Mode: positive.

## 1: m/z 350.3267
> 15 %: [151.0967 [C6H15O4+ (C13H29N lost)], 89.0598, 335.2953]
≤ 15 %: [81.0701 [C6H9+], 133.0862, 95.0856 [C7H11+], 109.1014 [C8H13+], 57.0704 [C4H9+], 67.0546 [C5H7+], 83.0857 [C6H11+]]
-> C19H44NO4+; most likely C19H40O4 as [M+NH4]+. No structure assigned. Likely class: Organooxygen compounds. tR 6.5 min.
Possible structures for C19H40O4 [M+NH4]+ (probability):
- 0.50 2-[2-(2-tridecoxyethoxy)ethoxy]ethanol, CCCCCCCCCCCCCOCCOCCOCCO
- 0.09 2-[2-(2-tridecan-2-yloxyethoxy)ethoxy]ethanol, CCCCCCCCCCCC(C)OCCOCCOCCO
- 0.41 other

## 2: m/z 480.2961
> 15 %: [463.2693 [C26H39O7+ (NH3 lost)], 99.0442 [C5H7O2+], 445.2587 [C26H37O6+ (H2O + NH3 lost)], 464.2731, 104.1071, 446.2622, 71.0495 [C4H7O+]]
≤ 15 %: [409.2383 [C26H33O4+ (H9NO3 lost)], 227.1435 [C16H19O+], 311.2019]
-> The ion is C26H42NO7+. tR 3.7 min.

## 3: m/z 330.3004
> 15 %: [312.2897 [C19H38NO2+ (H2O lost)], 252.2687 [C17H34N+ (C2H6O3 lost)], 60.0449 [C2H6NO+], 270.2791 [C17H36NO+ (C2H4O2 lost)], 313.2940, 95.0855 [C7H11+], 81.0701 [C6H9+], 330.2999 [C19H40NO3+ precursor], 294.2789 [C19H36NO+ (2 H2O lost)]]
≤ 15 %: [253.2724]
-> C19H40NO3+; most likely C19H39NO3 as [M+H]+. No structure assigned. Likely class: Sphingolipids. tR 5.6 min.

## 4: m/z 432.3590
> 15 %: [119.0858 [C9H11+], 151.0756 [C9H11O2+], 414.3492 [C26H44N3O+ (H2O lost)], 150.0677 [C9H10O2+•], 135.0807 [C9H11O+], 191.1072 [C12H15O2+], 415.3523, 97.0649 [C6H9O+]]
≤ 15 %: [107.0857 [C8H11+], 90.9766]
-> Tentative composition C26H46N3O2+. This ion alone may not settle the call. tR 7.1 min.

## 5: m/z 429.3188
> 15 %: [429.3189 [C22H46NaO6+ precursor], 115.0368 [C3H8NaO3+], 149.0963 [C10H13O+]]
≤ 15 %: [151.0755 [C9H11O2+], 95.0856, 150.0998, 81.0700, 191.1069, 147.1173, 271.2057]
-> C22H46NaO6+; most likely C22H46O6 as [M+Na]+. No structure assigned. tR 5.7 min.

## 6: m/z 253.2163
> 15 %: [69.0702 [C5H9+ (C11H20O2 lost)], 97.1013 [C7H13+ (C9H16O2 lost)], 95.0856 [C7H11+ (C9H18O2 lost)], 83.0856 [C6H11+ (C10H18O2 lost)], 81.0701 [C6H9+ (C10H20O2 lost)], 217.1952 [C16H25+ (2 H2O lost)], 135.1172 [C10H15+ (C6H14O2 lost)], 121.1017 [C9H13+ (C7H16O2 lost)], 109.1014 [C8H13+ (C8H16O2 lost)], 133.1015 [C10H13+ (C6H16O2 lost)]]
-> The ion is C16H29O2+. Likely class: Fatty Acyls. tR 4.0 min.

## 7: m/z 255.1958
> 15 %: [237.1851 [C15H25O2+ (H2O lost)], 109.1013 [C8H13+ (C7H14O3 lost)], 135.1172 [C10H15+ (C5H12O3 lost)], 121.1015 [C9H13+ (C6H14O3 lost)], 191.1797 [C14H23+ (CH2O2 + H2O lost)], 137.0965 [C9H13O+ (C6H14O2 lost)], 95.0856 [C7H11+ (C8H16O3 lost)], 107.0856 [C8H11+ (C7H16O3 lost)], 161.1325 [C12H17+ (C3H10O3 lost)], 219.1746 [C15H23O+ (2 H2O lost)]]
-> The ion is C15H27O3+. tR 4.6 min.

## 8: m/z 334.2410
> 15 %: [270.2429 [C16H32NO2+ (CH4OS lost)], 252.2323 [C16H30NO+ (CH6O2S lost)], 60.0449 [C2H6NO+], 271.2461, 152.0742 [C5H14NO2S+ (C12H22O lost)]]
≤ 15 %: [316.2314 [C17H34NO2S+ (H2O lost)], 253.2360, 70.0654 [C4H8N+], 334.2406 [C17H36NO3S+ precursor], 135.0477 [C5H11O2S+ (C12H25NO lost)]]
-> C17H36NO3S+; most likely C17H35NO3S as [M+H]+. No structure assigned. tR 4.5 min.
Possible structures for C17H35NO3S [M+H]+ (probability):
- 0.19 CCCCCCCCCCCC(=O)NC(CO)CCS(C)=O (in silico)
- 0.81 other

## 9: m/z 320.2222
> 15 %: [320.2221 [C19H30NO3+ precursor], 72.0811 [C4H10N+]]
≤ 15 %: [150.0914 [C9H12NO+ (C10H18O2 lost)], 123.0444 [C7H7O2+ (C12H23NO lost)], 297.1886, 91.8882, 255.7530, 73.0844, 302.8633, 120.0931]
-> The ion is C19H30NO3+. tR 4.4 min.
Possible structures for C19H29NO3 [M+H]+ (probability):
- 0.12 9-(3,4-dihydroxyphenyl)-1-pyrrolidin-1-ylnonan-1-one, O=C(CCCCCCCCc1ccc(O)c(O)c1)N1CCCC1
- 0.88 other

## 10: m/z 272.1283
> 15 %: [201.0552 [C12H9O3+ (C4H9N lost)], 272.1282 [C16H18NO3+ precursor], 135.0444 [C8H7O2+ (C8H11NO lost)], 254.2480]
≤ 15 %: [202.0586, 195.1385, 228.1960, 98.0602 [C5H8NO+ (C11H10O2 lost)], 255.1592, 143.0494 [C10H7O+ (C6H11NO2 lost)]]
-> The ion is C16H18NO3+. Likely class: Benzodioxoles. tR 4.3 min.

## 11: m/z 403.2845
> 15 %: [151.0755 [C9H11O2+], 177.0912 [C11H13O2+], 191.1069 [C12H15O2+], 205.1226 [C13H17O2+ (C12H22O2 lost)], 165.0914 [C10H13O2+]]
≤ 15 %: [95.0857 [C7H11+], 81.0701 [C6H9+], 109.1014 [C8H13+], 189.0916 [C12H13O2+], 178.0945]
-> The ion is C25H39O4+. Likely class: Prenol lipids. tR 5.7 min.

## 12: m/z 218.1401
> 15 %: [178.1091 [C8H12N5+ (C3H4 lost)], 176.0936 [C8H10N5+ (C3H6 lost)], 137.0826 [C6H9N4+ (C5H7N lost)], 161.0822 [C8H9N4+ (C3H7N lost)], 179.0931, 202.1091 [C10H12N5+ (CH4 lost)], 110.0714 [C5H8N3+ (C6H8N2 lost)], 136.0873 [C7H10N3+ (C4H6N2 lost)], 218.1399 [C11H16N5+ precursor], 177.1137]
-> Tentative composition C11H16N5+. This ion alone may not settle the call. tR 7.8 min.

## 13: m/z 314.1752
> 15 %: [131.0495 [C9H7O+ (C10H17NO2 lost)], 314.1753 [C19H24NO3+ precursor], 161.0598 [C10H9O2+ (C9H15NO lost)], 112.0759 [C6H10NO+], 86.0965 [C5H12N+]]
≤ 15 %: [69.0702 [C5H9+], 135.0444 [C8H7O2+ (C11H17NO lost)], 201.0915 [C13H13O2+ (C6H11NO lost)], 228.0737, 138.0918 [C8H12NO+ (C11H12O2 lost)]]
-> The ion is C19H24NO3+. Likely class: Benzodioxoles. tR 5.0 min.

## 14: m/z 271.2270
> 15 %: [97.1013 [C7H13+ (C9H18O3 lost)], 69.0702 [C5H9+], 83.0857 [C6H11+ (C10H20O3 lost)], 95.0856 [C7H11+ (C9H20O3 lost)], 81.0700 [C6H9+ (C10H22O3 lost)], 217.1954 [C16H25+ (3 H2O lost)], 135.1171 [C10H15+ (C6H16O3 lost)], 109.1014 [C8H13+ (C8H18O3 lost)], 121.1015 [C9H13+ (C7H18O3 lost)], 111.1170 [C8H15+ (C8H16O3 lost)]]
-> Level 3: related to the [M+H]+ ion of 16-hydroxypalmitic acid, O=C(O)CCCCCCCCCCCCCCCO, with -H2 (-2.0157 Da). Formula C16H30O3, [M+H]+. Reads as two fewer hydrogens (one more ring or double bond). The link is tentative. tR 4.0 min.

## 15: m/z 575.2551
> 15 %: [308.1446, 438.2077, 294.1288, 109.0450 [C7H6F+], 309.1479, 292.0771]
≤ 15 %: [296.1449, 436.1930, 306.1288, 439.2108]
-> C33H36FN2O6+; most likely C33H35FN2O6 as [M+H]+. No structure assigned. tR 4.8 min.
Possible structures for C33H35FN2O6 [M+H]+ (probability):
- 0.30 CC(C)C1(C(=O)Nc2ccccc2)C(=O)N(CCC(O)CC(O)CC(=O)O)C(c2ccc(F)cc2)=C1c1ccccc1
- 0.03 CC(C)c1c(C(=O)Nc2ccccc2)c(-c2ccccc2O)c(-c2ccc(F)cc2)n1CCC(O)CC(O)CC(=O)O (in silico)
- 0.67 other

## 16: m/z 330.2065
> 15 %: [135.0444 [C8H7O2+ (C12H21NO lost)], 330.2062 [C20H28NO3+ precursor], 72.0810 [C4H10N+], 229.1224 [C15H17O2+ (C5H11NO lost)], 98.0601 [C5H8NO+]]
≤ 15 %: [70.0654 [C4H8N+], 84.0809 [C5H10N+], 136.0480, 208.1697 [C13H22NO+ (C7H6O2 lost)], 161.0598 [C10H9O2+ (C10H19NO lost)]]
-> The ion is C20H28NO3+. Likely class: Benzodioxoles. tR 5.3 min.

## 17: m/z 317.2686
> 15 %: [69.0702 [C5H9+], 83.0857 [C6H11+], 97.1013 [C7H13+], 95.0856 [C7H11+], 81.0701 [C6H9+], 109.1014 [C8H13+], 57.0704 [C4H9+], 263.2367 [C18H31O+ (3 H2O lost)], 67.0546 [C5H7+], 111.1171 [C8H15+]]
-> C18H37O4+; most likely C18H36O4 as [M+H]+. No structure assigned. Likely class: Fatty Acyls. tR 5.0 min.

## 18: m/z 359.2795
> 15 %: [121.1014 [C9H13+], 81.0700 [C6H9+], 135.1171 [C10H15+], 93.0699 [C7H9+], 95.0856 [C7H11+], 107.0856 [C8H11+], 67.0546 [C5H7+], 277.2162 [C18H29O2+ (C2H10O3 lost)], 109.1013 [C8H13+], 79.0544 [C6H7+]]
-> C20H39O5+; most likely C20H38O5 as [M+H]+. No structure assigned. tR 4.5 min.

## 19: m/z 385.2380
> 15 %: [193.1228 [C12H17O2+ (C12H16O2 lost)], 367.2272 [C24H31O3+ (H2O lost)], 175.1120 [C12H15O+], 147.1171 [C11H15+], 385.2387 [C24H33O4+ precursor], 137.0602 [C8H9O2+], 368.2303]
≤ 15 %: [91.0543 [C7H7+], 349.2165 [C24H29O2+ (2 H2O lost)], 105.0701 [C8H9+]]
-> The ion is C24H33O4+. tR 5.7 min.

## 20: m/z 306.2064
> 15 %: [306.2065 [C18H28NO3+ precursor], 86.0965 [C5H12N+]]
≤ 15 %: [149.0963 [C10H13O+ (C8H15NO2 lost)], 123.0443 [C7H7O2+ (C11H21NO lost)], 121.0287 [C7H5O2+ (C11H23NO lost)], 87.0998, 150.0997, 90.9766, 69.0702, 196.1703]
-> C18H28NO3+; most likely C18H27NO3 as [M+H]+. No structure assigned. Likely class: Piperidines. tR 4.2 min.
Possible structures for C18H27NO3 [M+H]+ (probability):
- 0.23 O=C(CCCCCCc1ccc(O)c(O)c1)N1CCCCC1 (in silico)
- 0.77 other

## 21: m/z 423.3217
> 15 %: [114.0915 [C6H12NO+], 405.3112 [C24H41N2O3+ (H2O lost)], 240.2323 [C15H30NO+ (C9H13NO3 lost)], 131.1182 [C6H15N2O+], 257.1900, 157.0971 [C7H13N2O2+], 115.0868 [C5H11N2O+], 406.3140, 387.3007 [C24H39N2O2+ (2 H2O lost)], 90.9766]
-> C24H43N2O4+; most likely C24H42N2O4 as [M+H]+. No structure assigned. tR 4.2 min.

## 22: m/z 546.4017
> 15 %: [89.0598, 133.0862, 121.0651 [C8H9O+], 71.0859 [C5H11+], 291.2325 [C19H31O2+], 247.2062 [C17H27O+], 85.1013 [C6H13+], 165.0910 [C10H13O2+]]
≤ 15 %: [57.0705 [C4H9+], 177.1127]
-> C29H56NO8+; most likely C29H52O8 as [M+NH4]+. No structure assigned. Likely class: Phenol ethers. tR 5.9 min.
Possible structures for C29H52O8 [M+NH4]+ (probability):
- 0.49 CCCCCCCCCc1ccc(OCCOCCOCCOCCOCCOCCOCCO)cc1
- 0.06 CCCCCCC(C)(C)c1ccc(OCCOCCOCCOCCOCCOCCOCCO)cc1
- 0.05 CCC(C)CCC(CC)c1ccc(OCCOCCOCCOCCOCCOCCOCCO)cc1
- 0.03 CC(C)CCCCCCc1ccc(OCCOCCOCCOCCOCCOCCOCCO)cc1
- 0.37 other

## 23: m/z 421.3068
> 15 %: [403.2960 [C24H39N2O3+ (H2O lost)], 114.0917 [C6H12NO+], 404.2997, 131.1183 [C6H15N2O+], 273.1851 [C18H25O2+ (C6H16N2O2 lost)], 81.0701 [C6H9+]]
≤ 15 %: [255.1745, 175.0757 [C11H11O2+], 147.0808 [C10H11O+], 245.1906 [C17H25O+ (C7H16N2O3 lost)]]
-> C24H41N2O4+; most likely C24H40N2O4 as [M+H]+. No structure assigned. tR 4.5 min.

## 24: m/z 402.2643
> 15 %: [367.2270 [C24H31O3+ (H2O + NH3 lost)], 193.1229 [C12H17O2+], 385.2373 [C24H33O4+ (NH3 lost)], 175.1121 [C12H15O+], 147.1171 [C11H15+], 149.0963 [C10H13O+], 137.0601 [C8H9O2+], 368.2306, 386.2409]
≤ 15 %: [191.1070 [C12H15O2+]]
-> The ion is C24H36NO4+. tR 5.7 min.

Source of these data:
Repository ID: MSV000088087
